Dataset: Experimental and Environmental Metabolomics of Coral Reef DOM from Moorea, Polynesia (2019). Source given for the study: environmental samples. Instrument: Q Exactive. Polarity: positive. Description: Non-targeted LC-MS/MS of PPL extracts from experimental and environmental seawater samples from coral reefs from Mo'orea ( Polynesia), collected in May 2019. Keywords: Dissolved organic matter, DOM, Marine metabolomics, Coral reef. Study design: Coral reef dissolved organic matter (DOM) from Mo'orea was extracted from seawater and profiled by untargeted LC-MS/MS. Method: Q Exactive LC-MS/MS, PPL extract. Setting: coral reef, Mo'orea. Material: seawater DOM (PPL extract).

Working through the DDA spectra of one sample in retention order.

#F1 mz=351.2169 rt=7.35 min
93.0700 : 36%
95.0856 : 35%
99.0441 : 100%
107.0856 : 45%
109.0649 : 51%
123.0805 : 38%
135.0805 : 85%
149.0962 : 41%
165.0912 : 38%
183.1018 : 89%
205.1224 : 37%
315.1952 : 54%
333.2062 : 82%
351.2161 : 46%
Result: Composition C20H31O5+; not identified further.
Fragment ions: 93.0700: C7H9+; 95.0856: C7H11+; 99.0441: C5H7O2+; 107.0856: C8H11+; 109.0649: C7H9O+; 165.0912: C10H13O2+ (C10H18O3 lost); 183.1018: C10H15O3+ (C10H16O2 lost); 205.1224: C13H17O2+ (C7H14O3 lost); 315.1952: C20H27O3+ (2 H2O lost); 333.2062: C20H29O4+ (H2O lost); 351.2161: precursor

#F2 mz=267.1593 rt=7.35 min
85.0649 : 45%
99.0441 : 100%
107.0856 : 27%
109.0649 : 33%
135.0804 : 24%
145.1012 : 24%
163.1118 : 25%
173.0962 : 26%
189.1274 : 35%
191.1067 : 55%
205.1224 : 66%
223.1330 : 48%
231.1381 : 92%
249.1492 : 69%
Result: Composition C15H23O4+; not identified further.
Fragment ions: 85.0649: C5H9O+ (C10H14O3 lost); 99.0441: C5H7O2+ (C10H16O2 lost); 107.0856: C8H11+ (C7H12O4 lost); 109.0649: C7H9O+ (C8H14O3 lost); 163.1118: C11H15O+ (C4H8O3 lost); 173.0962: C12H13O+ (C3H10O3 lost); 189.1274: C13H17O+ (C2H6O3 lost); 191.1067: C12H15O2+ (C3H8O2 lost); 205.1224: C13H17O2+ (C2H6O2 lost); 223.1330: C13H19O3+ (C2H4O lost); 231.1381: C15H19O2+ (2 H2O lost); 249.1492: C15H21O3+ (H2O lost)

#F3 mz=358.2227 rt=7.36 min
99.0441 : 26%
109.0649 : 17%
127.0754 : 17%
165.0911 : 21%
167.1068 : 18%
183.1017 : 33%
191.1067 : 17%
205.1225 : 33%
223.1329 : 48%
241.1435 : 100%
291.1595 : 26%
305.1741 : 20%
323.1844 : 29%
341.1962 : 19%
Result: Composition C18H32NO6+; not identified further.
Fragment ions: 99.0441: C5H7O2+; 109.0649: C7H9O+; 127.0754: C7H11O2+; 165.0911: C10H13O2+ (C8H19NO4 lost); 167.1068: C10H15O2+ (C8H17NO4 lost); 183.1017: C10H15O3+ (C8H17NO3 lost); 191.1067: C12H15O2+ (C6H17NO4 lost); 223.1329: C13H19O3+ (C5H13NO3 lost); 241.1435: C13H21O4+ (C5H11NO2 lost); 291.1595: C17H23O4+ (CH9NO2 lost); 305.1741: C18H25O4+ (2 H2O + NH3 lost); 341.1962: C18H29O6+ (NH3 lost)

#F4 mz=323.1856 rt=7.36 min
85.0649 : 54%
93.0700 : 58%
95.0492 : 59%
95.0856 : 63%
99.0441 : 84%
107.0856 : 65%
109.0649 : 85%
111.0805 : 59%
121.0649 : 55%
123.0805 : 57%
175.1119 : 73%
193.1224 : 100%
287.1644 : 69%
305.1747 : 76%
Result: Composition C18H27O5+; not identified further.
Fragment ions: 85.0649: C5H9O+; 93.0700: C7H9+; 95.0492: C6H7O+; 95.0856: C7H11+; 99.0441: C5H7O2+; 107.0856: C8H11+; 109.0649: C7H9O+; 111.0805: C7H11O+; 121.0649: C8H9O+; 175.1119: C12H15O+ (C6H12O4 lost); 193.1224: C12H17O2+ (C6H10O3 lost); 287.1644: C18H23O3+ (2 H2O lost); 305.1747: C18H25O4+ (H2O lost)

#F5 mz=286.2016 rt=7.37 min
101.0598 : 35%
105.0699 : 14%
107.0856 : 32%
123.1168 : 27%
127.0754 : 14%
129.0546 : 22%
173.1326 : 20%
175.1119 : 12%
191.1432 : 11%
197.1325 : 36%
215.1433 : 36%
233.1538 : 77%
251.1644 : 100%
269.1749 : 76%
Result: Ion C15H28NO4+, likely [M+NH4]+ of C15H24O4; structure open.
Fragment ions: 101.0598: C5H9O2+ (C10H19NO2 lost); 105.0699: C8H9+ (C7H19NO4 lost); 107.0856: C8H11+ (C7H17NO4 lost); 123.1168: C9H15+ (C6H13NO4 lost); 127.0754: C7H11O2+ (C8H17NO2 lost); 129.0546: C6H9O3+ (C9H19NO lost); 173.1326: C13H17+ (C2H11NO4 lost); 175.1119: C12H15O+ (C3H13NO3 lost); 191.1432: C13H19O+ (C2H9NO3 lost); 197.1325: C15H17+ (H11NO4 lost); 215.1433: C15H19O+ (H9NO3 lost); 233.1538: C15H21O2+ (2 H2O + NH3 lost); 251.1644: C15H23O3+ (H2O + NH3 lost); 269.1749: C15H25O4+ (NH3 lost)

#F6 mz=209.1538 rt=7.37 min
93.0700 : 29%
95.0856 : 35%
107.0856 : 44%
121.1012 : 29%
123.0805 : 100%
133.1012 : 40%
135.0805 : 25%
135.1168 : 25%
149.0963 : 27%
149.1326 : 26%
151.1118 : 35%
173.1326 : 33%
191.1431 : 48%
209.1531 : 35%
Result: Composition C13H21O2+; not identified further.
Fragment ions: 93.0700: C7H9+ (C6H12O2 lost); 95.0856: C7H11+ (C6H10O2 lost); 107.0856: C8H11+ (C5H10O2 lost); 135.1168: C10H15+ (C3H6O2 lost); 149.1326: C11H17+ (C2H4O2 lost); 151.1118: C10H15O+ (C3H6O lost); 173.1326: C13H17+ (2 H2O lost); 191.1431: C13H19O+ (H2O lost); 209.1531: precursor

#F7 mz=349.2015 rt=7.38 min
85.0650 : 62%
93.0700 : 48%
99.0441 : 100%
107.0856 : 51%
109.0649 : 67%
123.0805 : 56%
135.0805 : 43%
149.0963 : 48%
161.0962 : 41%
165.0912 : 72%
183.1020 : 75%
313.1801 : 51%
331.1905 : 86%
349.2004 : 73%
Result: Composition C20H29O5+; not identified further.
Fragment ions: 85.0650: C5H9O+; 93.0700: C7H9+; 99.0441: C5H7O2+; 107.0856: C8H11+; 109.0649: C7H9O+; 161.0962: C11H13O+ (C9H16O4 lost); 165.0912: C10H13O2+ (C10H16O3 lost); 183.1020: C10H15O3+ (C10H14O2 lost); 313.1801: C20H25O3+ (2 H2O lost); 331.1905: C20H27O4+ (H2O lost); 349.2004: precursor

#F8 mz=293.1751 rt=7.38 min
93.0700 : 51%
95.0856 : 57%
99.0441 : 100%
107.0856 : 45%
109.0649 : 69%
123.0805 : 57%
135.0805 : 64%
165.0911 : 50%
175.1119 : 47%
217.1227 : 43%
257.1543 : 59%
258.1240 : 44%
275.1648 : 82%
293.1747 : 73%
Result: Composition C17H25O4+; not identified further.
Fragment ions: 93.0700: C7H9+; 95.0856: C7H11+ (C10H14O4 lost); 99.0441: C5H7O2+ (C12H18O2 lost); 107.0856: C8H11+ (C9H14O4 lost); 109.0649: C7H9O+ (C10H16O3 lost); 165.0911: C10H13O2+ (C7H12O2 lost); 175.1119: C12H15O+ (C5H10O3 lost); 217.1227: C14H17O2+ (C3H8O2 lost); 257.1543: C17H21O2+ (2 H2O lost); 275.1648: C17H23O3+ (H2O lost); 293.1747: precursor

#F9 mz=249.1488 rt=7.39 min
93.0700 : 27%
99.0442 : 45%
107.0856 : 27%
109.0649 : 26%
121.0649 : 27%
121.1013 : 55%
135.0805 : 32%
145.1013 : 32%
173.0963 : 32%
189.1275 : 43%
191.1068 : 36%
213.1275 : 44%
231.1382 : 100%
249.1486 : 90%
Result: Composition C15H21O3+; not identified further.
Fragment ions: 93.0700: C7H9+ (C8H12O3 lost); 99.0442: C5H7O2+ (C10H14O lost); 107.0856: C8H11+ (C7H10O3 lost); 109.0649: C7H9O+ (C8H12O2 lost); 121.0649: C8H9O+ (C7H12O2 lost); 173.0963: C12H13O+ (C3H8O2 lost); 189.1275: C13H17O+ (C2H4O2 lost); 191.1068: C12H15O2+ (C3H6O lost); 213.1275: C15H17O+ (2 H2O lost); 231.1382: C15H19O2+ (H2O lost); 249.1486: precursor

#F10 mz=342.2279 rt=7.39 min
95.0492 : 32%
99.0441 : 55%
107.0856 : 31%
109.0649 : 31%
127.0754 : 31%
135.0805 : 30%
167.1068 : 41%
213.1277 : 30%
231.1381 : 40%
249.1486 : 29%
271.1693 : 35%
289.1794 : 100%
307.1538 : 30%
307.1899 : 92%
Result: Composition C18H32NO5+; not identified further.
Fragment ions: 95.0492: C6H7O+; 99.0441: C5H7O2+; 107.0856: C8H11+; 109.0649: C7H9O+; 127.0754: C7H11O2+; 167.1068: C10H15O2+ (C8H17NO3 lost); 213.1277: C15H17O+ (C3H15NO4 lost); 231.1381: C15H19O2+ (C3H13NO3 lost); 249.1486: C15H21O3+ (C3H11NO2 lost); 271.1693: C18H23O2+ (H9NO3 lost); 289.1794: C18H25O3+ (2 H2O + NH3 lost); 307.1899: C18H27O4+ (H2O + NH3 lost)

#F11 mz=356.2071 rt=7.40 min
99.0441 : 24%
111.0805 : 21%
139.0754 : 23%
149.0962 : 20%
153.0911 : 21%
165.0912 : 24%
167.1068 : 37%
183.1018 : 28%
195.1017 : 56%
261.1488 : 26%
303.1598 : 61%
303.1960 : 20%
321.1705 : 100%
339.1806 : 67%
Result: Ion C18H30NO6+, likely [M+NH4]+ of C18H26O6; structure open.
Fragment ions: 99.0441: C5H7O2+; 111.0805: C7H11O+; 139.0754: C8H11O2+; 153.0911: C9H13O2+; 165.0912: C10H13O2+ (C8H17NO4 lost); 167.1068: C10H15O2+ (C8H15NO4 lost); 183.1018: C10H15O3+ (C8H15NO3 lost); 195.1017: C11H15O3+ (C7H15NO3 lost); 261.1488: C16H21O3+ (C2H9NO3 lost); 303.1598: C18H23O4+ (2 H2O + NH3 lost); 321.1705: C18H25O5+ (H2O + NH3 lost); 339.1806: C18H27O6+ (NH3 lost)

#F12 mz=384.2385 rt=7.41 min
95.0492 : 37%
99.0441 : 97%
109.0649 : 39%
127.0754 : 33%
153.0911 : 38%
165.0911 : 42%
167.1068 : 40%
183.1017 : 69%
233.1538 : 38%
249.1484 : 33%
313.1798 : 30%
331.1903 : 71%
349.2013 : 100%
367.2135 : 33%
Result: Ion C20H34NO6+, likely [M+NH4]+ of C20H30O6; structure open.
Fragment ions: 95.0492: C6H7O+; 99.0441: C5H7O2+; 109.0649: C7H9O+; 127.0754: C7H11O2+; 153.0911: C9H13O2+; 165.0911: C10H13O2+; 167.1068: C10H15O2+; 183.1017: C10H15O3+; 233.1538: C15H21O2+ (C5H13NO4 lost); 249.1484: C15H21O3+ (C5H13NO3 lost); 313.1798: C20H25O3+ (H9NO3 lost); 331.1903: C20H27O4+ (2 H2O + NH3 lost); 349.2013: C20H29O5+ (H2O + NH3 lost)

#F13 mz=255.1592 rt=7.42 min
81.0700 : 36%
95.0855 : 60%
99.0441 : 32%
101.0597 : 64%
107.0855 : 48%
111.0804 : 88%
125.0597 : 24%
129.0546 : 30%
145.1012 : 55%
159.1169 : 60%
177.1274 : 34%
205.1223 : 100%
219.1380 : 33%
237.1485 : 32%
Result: Ion C14H23O4+, likely [M+H]+ of C14H22O4; structure open.
Fragment ions: 81.0700: C6H9+ (C8H14O4 lost); 95.0855: C7H11+ (C7H12O4 lost); 99.0441: C5H7O2+ (C9H16O2 lost); 101.0597: C5H9O2+ (C9H14O2 lost); 107.0855: C8H11+ (C6H12O4 lost); 111.0804: C7H11O+ (C7H12O3 lost); 125.0597: C7H9O2+ (C7H14O2 lost); 129.0546: C6H9O3+ (C8H14O lost); 159.1169: C12H15+ (C2H8O4 lost); 177.1274: C12H17O+ (C2H6O3 lost); 205.1223: C13H17O2+ (CH6O2 lost); 219.1380: C14H19O2+ (2 H2O lost); 237.1485: C14H21O3+ (H2O lost)

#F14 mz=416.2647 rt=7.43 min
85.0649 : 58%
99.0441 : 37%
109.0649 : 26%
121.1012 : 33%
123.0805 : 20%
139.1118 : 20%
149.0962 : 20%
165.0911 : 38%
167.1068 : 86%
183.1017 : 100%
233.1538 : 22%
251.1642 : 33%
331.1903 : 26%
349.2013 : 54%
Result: Ion C21H38NO7+, likely [M+NH4]+ of C21H34O7; structure open.
Fragment ions: 85.0649: C5H9O+; 99.0441: C5H7O2+; 109.0649: C7H9O+; 139.1118: C9H15O+; 165.0911: C10H13O2+; 167.1068: C10H15O2+; 183.1017: C10H15O3+; 251.1642: C15H23O3+ (C6H15NO4 lost); 331.1903: C20H27O4+ (CH11NO3 lost); 349.2013: C20H29O5+ (CH9NO2 lost)

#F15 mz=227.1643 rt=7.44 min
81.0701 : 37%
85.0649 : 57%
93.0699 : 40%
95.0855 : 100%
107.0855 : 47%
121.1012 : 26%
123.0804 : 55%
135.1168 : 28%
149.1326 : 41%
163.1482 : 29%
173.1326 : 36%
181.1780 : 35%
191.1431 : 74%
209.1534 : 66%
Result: Composition C13H23O3+; not identified further.
Fragment ions: 81.0701: C6H9+ (C7H14O3 lost); 85.0649: C5H9O+ (C8H14O2 lost); 93.0699: C7H9+ (C6H14O3 lost); 95.0855: C7H11+ (C6H12O3 lost); 107.0855: C8H11+ (C5H12O3 lost); 135.1168: C10H15+ (C3H8O3 lost); 149.1326: C11H17+ (C2H6O3 lost); 163.1482: C12H19+ (CH2O2 + H2O lost); 173.1326: C13H17+ (3 H2O lost); 191.1431: C13H19O+ (2 H2O lost); 209.1534: C13H21O2+ (H2O lost)

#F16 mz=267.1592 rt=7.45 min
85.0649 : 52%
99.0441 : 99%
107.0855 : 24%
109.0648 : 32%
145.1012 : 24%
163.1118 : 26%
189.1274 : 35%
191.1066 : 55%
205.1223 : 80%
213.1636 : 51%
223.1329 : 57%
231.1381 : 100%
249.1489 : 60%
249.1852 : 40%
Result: Composition C15H23O4+; not identified further.
Fragment ions: 85.0649: C5H9O+ (C10H14O3 lost); 99.0441: C5H7O2+ (C10H16O2 lost); 107.0855: C8H11+ (C7H12O4 lost); 109.0648: C7H9O+ (C8H14O3 lost); 163.1118: C11H15O+ (C4H8O3 lost); 189.1274: C13H17O+ (C2H6O3 lost); 191.1066: C12H15O2+ (C3H8O2 lost); 205.1223: C13H17O2+ (C2H6O2 lost); 223.1329: C13H19O3+ (C2H4O lost); 231.1381: C15H19O2+ (2 H2O lost); 249.1489: C15H21O3+ (H2O lost)

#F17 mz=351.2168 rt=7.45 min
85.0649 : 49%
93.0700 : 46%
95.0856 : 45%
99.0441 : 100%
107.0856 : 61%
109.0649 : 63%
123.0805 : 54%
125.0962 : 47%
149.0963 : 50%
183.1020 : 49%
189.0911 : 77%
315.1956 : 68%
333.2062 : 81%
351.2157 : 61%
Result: Composition C20H31O5+; not identified further.
Fragment ions: 85.0649: C5H9O+; 93.0700: C7H9+; 95.0856: C7H11+; 99.0441: C5H7O2+; 107.0856: C8H11+; 109.0649: C7H9O+; 125.0962: C8H13O+; 183.1020: C10H15O3+ (C10H16O2 lost); 189.0911: C12H13O2+ (C8H18O3 lost); 315.1956: C20H27O3+ (2 H2O lost); 333.2062: C20H29O4+ (H2O lost); 351.2157: precursor

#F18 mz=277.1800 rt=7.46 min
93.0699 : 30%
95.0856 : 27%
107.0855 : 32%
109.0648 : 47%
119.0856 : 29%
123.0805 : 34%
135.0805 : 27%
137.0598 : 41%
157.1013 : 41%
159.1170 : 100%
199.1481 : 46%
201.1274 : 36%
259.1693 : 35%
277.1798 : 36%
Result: Composition C17H25O3+; not identified further.
Fragment ions: 93.0699: C7H9+ (C10H16O3 lost); 95.0856: C7H11+ (C10H14O3 lost); 107.0855: C8H11+ (C9H14O3 lost); 109.0648: C7H9O+ (C10H16O2 lost); 119.0856: C9H11+ (C8H14O3 lost); 137.0598: C8H9O2+ (C9H16O lost); 157.1013: C12H13+ (C5H12O3 lost); 159.1170: C12H15+ (C5H10O3 lost); 199.1481: C15H19+ (C2H6O3 lost); 201.1274: C14H17O+ (C3H8O2 lost); 259.1693: C17H23O2+ (H2O lost); 277.1798: precursor

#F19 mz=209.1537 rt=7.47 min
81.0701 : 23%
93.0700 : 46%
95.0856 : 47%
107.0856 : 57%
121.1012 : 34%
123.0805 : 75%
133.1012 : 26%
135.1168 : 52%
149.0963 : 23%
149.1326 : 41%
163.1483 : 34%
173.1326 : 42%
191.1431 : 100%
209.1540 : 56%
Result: Composition C13H21O2+; not identified further.
Fragment ions: 81.0701: C6H9+ (C7H12O2 lost); 93.0700: C7H9+ (C6H12O2 lost); 95.0856: C7H11+ (C6H10O2 lost); 107.0856: C8H11+ (C5H10O2 lost); 135.1168: C10H15+ (C3H6O2 lost); 149.1326: C11H17+ (C2H4O2 lost); 163.1483: C12H19+ (CH2O2 lost); 173.1326: C13H17+ (2 H2O lost); 191.1431: C13H19O+ (H2O lost); 209.1540: precursor

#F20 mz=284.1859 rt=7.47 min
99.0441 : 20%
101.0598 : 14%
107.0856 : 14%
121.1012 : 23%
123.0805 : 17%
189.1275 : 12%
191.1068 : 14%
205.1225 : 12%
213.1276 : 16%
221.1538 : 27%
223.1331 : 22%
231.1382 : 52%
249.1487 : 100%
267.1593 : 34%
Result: Ion C15H26NO4+, likely [M+NH4]+ of C15H22O4; structure open.
Fragment ions: 99.0441: C5H7O2+ (C10H19NO2 lost); 101.0598: C5H9O2+ (C10H17NO2 lost); 107.0856: C8H11+ (C7H15NO4 lost); 189.1275: C13H17O+ (C2H9NO3 lost); 191.1068: C12H15O2+ (C3H11NO2 lost); 205.1225: C13H17O2+ (C2H9NO2 lost); 213.1276: C15H17O+ (H9NO3 lost); 221.1538: C14H21O2+ (CH5NO2 lost); 223.1331: C13H19O3+ (C2H7NO lost); 231.1382: C15H19O2+ (2 H2O + NH3 lost); 249.1487: C15H21O3+ (H2O + NH3 lost); 267.1593: C15H23O4+ (NH3 lost)
